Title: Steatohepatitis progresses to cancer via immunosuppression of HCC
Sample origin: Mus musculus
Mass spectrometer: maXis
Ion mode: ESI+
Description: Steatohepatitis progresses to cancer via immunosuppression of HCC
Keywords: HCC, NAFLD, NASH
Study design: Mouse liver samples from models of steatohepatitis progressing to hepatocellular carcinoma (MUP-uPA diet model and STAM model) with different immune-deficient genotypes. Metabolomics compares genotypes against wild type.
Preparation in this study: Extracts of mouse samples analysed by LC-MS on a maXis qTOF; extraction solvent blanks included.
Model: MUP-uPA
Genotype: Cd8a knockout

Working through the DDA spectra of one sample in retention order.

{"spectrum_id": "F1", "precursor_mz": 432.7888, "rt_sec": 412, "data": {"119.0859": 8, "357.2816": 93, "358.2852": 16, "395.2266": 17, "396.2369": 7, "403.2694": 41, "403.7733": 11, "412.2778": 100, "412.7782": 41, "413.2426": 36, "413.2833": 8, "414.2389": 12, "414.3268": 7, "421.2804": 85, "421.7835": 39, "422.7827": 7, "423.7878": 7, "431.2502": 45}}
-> No annotation.

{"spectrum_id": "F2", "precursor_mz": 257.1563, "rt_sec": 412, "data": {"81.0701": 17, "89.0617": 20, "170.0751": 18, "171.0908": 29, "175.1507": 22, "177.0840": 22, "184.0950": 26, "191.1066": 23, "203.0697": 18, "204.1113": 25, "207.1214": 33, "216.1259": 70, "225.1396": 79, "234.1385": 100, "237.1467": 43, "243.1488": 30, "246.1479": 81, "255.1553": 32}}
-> No confident match or formula.

{"spectrum_id": "F3", "precursor_mz": 393.3009, "precursor_charge": "1+", "rt_sec": 414, "data": {"111.1163": [13, "C8H15+"], "121.1048": 18, "135.1194": [26, "C10H15+"], "149.1172": [14, "C7H17O3+"], "159.1157": 17, "161.1349": [16, "C12H17+"], "171.1112": 13, "175.1530": 22, "183.1177": [14, "C14H15+"], "187.1469": 16, "215.1812": [20, "C16H23+"], "235.1714": [16, "C15H23O2+"], "247.1738": [15, "C16H23O2+"], "334.2449": 15, "357.2790": [100, "C24H37O2+ loss of 2 H2O"], "358.2865": 33, "373.2829": 18, "375.2857": 17}}
-> The ion is C24H41O4+. Likely class: Steroids and steroid derivatives. Confidence 0.99.
Structure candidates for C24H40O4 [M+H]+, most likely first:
- Deoxycholic acid, CC(CCC(=O)O)C1CCC2C3CCC4CC(O)CCC4(C)C3CC(O)C12C (7%)
- Hyodeoxycholic acid, CC(CCC(=O)O)C1CCC2C3CC(O)C4CC(O)CCC4(C)C3CCC12C (6%)
- something else (87%)

{"spectrum_id": "F4", "precursor_mz": 518.3237, "precursor_charge": "1+", "rt_sec": 416, "data": {"104.1067": [25, "C5H14NO+"], "124.0404": [20, "C6H6NO2+"], "125.0017": [9, "C2H6O4P+"], "184.0768": [77, "C12H10NO+"], "264.2684": [19, "C18H34N+"], "413.2419": 25, "431.2501": 15, "432.2744": 11, "449.2593": 23, "467.2701": 14, "468.2683": 9, "485.2893": 10, "495.2662": 11, "501.3002": [18, "C26H46O7P+ loss of NH3"], "515.3366": 13, "515.3834": 10, "516.2929": 16, "518.3245": [100, "C26H49NO7P+ precursor"]}}
-> Lipid: LPC 18:3 (C26H48NO7P, [M+H]+).

{"spectrum_id": "F5", "precursor_mz": 452.2780, "precursor_charge": "1+", "rt_sec": 417, "data": {"104.1066": 7, "159.1207": 7, "221.1603": 7, "247.1726": [8, "C16H23O2+"], "280.2657": [11, "C18H34NO+"], "311.2589": [87, "C19H35O3+"], "312.2670": 24, "357.2770": 51, "358.2768": 16, "415.2845": 20, "419.3096": 7, "421.2764": 8, "431.2489": 9, "433.2877": 11, "434.2643": 30, "443.2968": 7, "449.2574": 16, "452.2766": [100, "C21H43NO7P+ precursor"]}}
-> Fragments are those of a lysophosphatidylethanolamine. Mass fits LPE 16:1, C21H42NO7P, as [M+H]+. Double-bond position and branching are not determined.

{"spectrum_id": "F6", "precursor_mz": 526.2935, "precursor_charge": "1+", "rt_sec": 429, "data": {"81.0699": [4, "C6H9+"], "93.0714": 4, "131.0870": [6, "C10H11+"], "145.1010": [5, "C11H13+"], "184.0758": 3, "185.1311": 3, "338.2778": 3, "361.2797": 4, "385.2756": [100, "C25H37O3+"], "386.2788": 20, "387.2839": 5, "470.3621": 4, "488.3699": 4, "523.3281": 6, "524.2791": 8, "526.2905": [21, "C27H45NO7P+ precursor"]}}
-> [M+H]+ of LPE 22:6, C27H44NO7P (rule-based lipid annotation).

{"spectrum_id": "F7", "precursor_mz": 369.2636, "precursor_charge": "1+", "rt_sec": 438, "data": {"93.0707": [6, "C7H9+"], "99.0811": [23, "C6H11O+"], "151.1144": [20, "C10H15O+"], "159.1185": [14, "C12H15+"], "165.1360": 7, "179.1436": [17, "C12H19O+"], "221.1597": 8, "259.2115": 15, "277.2166": [43, "C18H29O2+ loss of C3H8O3"], "279.2327": [8, "C18H31O2+ loss of C3H6O3"], "339.2261": 7, "349.2882": 12, "351.2552": [100, "C21H35O4+ loss of H2O"], "352.2619": 18, "354.3045": 9, "367.2413": 8, "367.3316": 16, "369.2585": 17}}
-> Best ion formula, uncertain: C21H37O5+. Confidence 0.80.

{"spectrum_id": "F8", "precursor_mz": 300.2914, "precursor_charge": "1+", "rt_sec": 451, "data": {"83.0849": [4, "C6H11+"], "93.0671": 3, "95.0862": [4, "C7H11+"], "109.1057": 3, "123.1194": [3, "C9H15+"], "127.0367": 3, "137.1325": [3, "C10H17+"], "211.0009": 3, "240.2690": [5, "C16H34N+ loss of C2H4O2"], "252.2708": [4, "C17H34N+ loss of CH4O2"], "254.2890": [12, "C17H36N+ loss of CH2O2"], "255.2177": 3, "267.2460": 3, "270.2783": [31, "C17H36NO+ loss of CH2O"], "282.2238": 4, "282.2783": [30, "C18H36NO+ loss of H2O"], "284.2968": 8, "300.2932": [100, "C18H38NO2+ precursor"]}}
-> The ion is C18H38NO2+. Confidence 0.98.

{"spectrum_id": "F9", "precursor_mz": 388.2533, "precursor_charge": "1+", "rt_sec": 451, "data": {"81.0709": [6, "C6H9+"], "85.0275": [5, "C4H5O2+"], "95.0866": [5, "C7H11+"], "97.1003": [5, "C7H13+"], "99.0812": [8, "C6H11O+"], "121.1017": [5, "C9H13+"], "126.0226": [100, "C2H8NO3S+"], "127.0256": 4, "128.0154": 6, "149.1332": [5, "C11H17+"], "203.1086": [5, "C13H15O2+"], "245.2300": 8, "263.2409": [25, "C18H31O+"], "279.2316": [4, "C18H31O2+"], "292.1586": [5, "C13H26NO4S+ loss of C7H12"], "353.2677": 8, "386.3233": 11, "388.2541": [57, "C20H38NO4S+ precursor"]}}
-> The ion is C20H38NO4S+. Likely class: Fatty Acyls. Confidence 0.99.

{"spectrum_id": "F10", "precursor_mz": 518.3227, "precursor_charge": "1+", "rt_sec": 452, "data": {"86.0963": [7, "C5H12N+"], "104.1081": [31, "C5H14NO+"], "146.9832": [11, "C2H5NaO4P+"], "166.0664": 2, "184.0756": 8, "313.2748": [14, "C19H37O3+"], "314.2799": 2, "459.2494": [65, "C21H41NaO7P+ loss of C3H9N"], "460.2527": 15, "461.2564": 2, "515.3181": 4, "515.8187": 4, "518.3235": [100, "C24H50NNaO7P+ precursor"]}}
-> Level 3: C24H50NO7P | [M+Na]+ | LPC 16:0 or isomer. Class: lysophosphatidylcholine.

{"spectrum_id": "F11", "precursor_mz": 431.3132, "precursor_charge": "1+", "rt_sec": 458, "data": {"106.0506": [43, "C3H8NO3+"], "113.0986": [9, "C7H13O+"], "116.0336": [19, "C4H6NO3+"], "134.0269": 16, "135.1187": [9, "C10H15+"], "145.0640": [50, "C10H9O+"], "149.0992": 10, "163.0736": [25, "C5H11N2O4+"], "251.2422": 11, "308.2604": [9, "C19H34NO2+"], "326.2697": [100, "C19H36NO3+"], "327.2742": 22, "397.3089": 19, "413.3018": [66, "C22H41N2O5+ loss of H2O"], "414.2702": 10, "414.3091": 21, "415.2914": 12, "415.3218": 11}}
-> Likely formula C22H42N2O6 ([M+H]+, ion C22H43N2O6+). Likely class: Carboxylic acids and derivatives. Confidence 0.94.
Structure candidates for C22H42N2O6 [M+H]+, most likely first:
- N-3-hydroxy-13-methyl-hexadecanoyl glycyl-serine, CC(C)CCCCCCCCCCCC(O)CC(=O)NCC(=O)NC(CO)C(=O)O (46%)
- CCCCCCCCCCCCCCC(O)CC(=O)NCC(=O)NC(CO)C(=O)O (in silico) (4%)
- something else (50%)

{"spectrum_id": "F12", "precursor_mz": 403.3227, "precursor_charge": "1+", "rt_sec": 461, "data": {"81.0702": [10, "C6H9+"], "109.1018": [9, "C8H13+"], "126.0251": 7, "133.1063": 9, "134.0301": 10, "135.1165": [7, "C10H15+"], "161.1328": [18, "C12H17+"], "163.1121": [14, "C11H15O+"], "163.1457": 7, "175.1459": 8, "199.1481": [8, "C15H19+"], "243.2097": [7, "C18H27+"], "269.1890": 6, "339.2683": [8, "C24H35O+ loss of C2H8O2"], "385.3122": [100, "C26H41O2+ loss of H2O"], "386.3118": 18, "388.2559": 12, "401.2882": 7}}
-> The ion is C26H43O3+. Confidence 0.91.
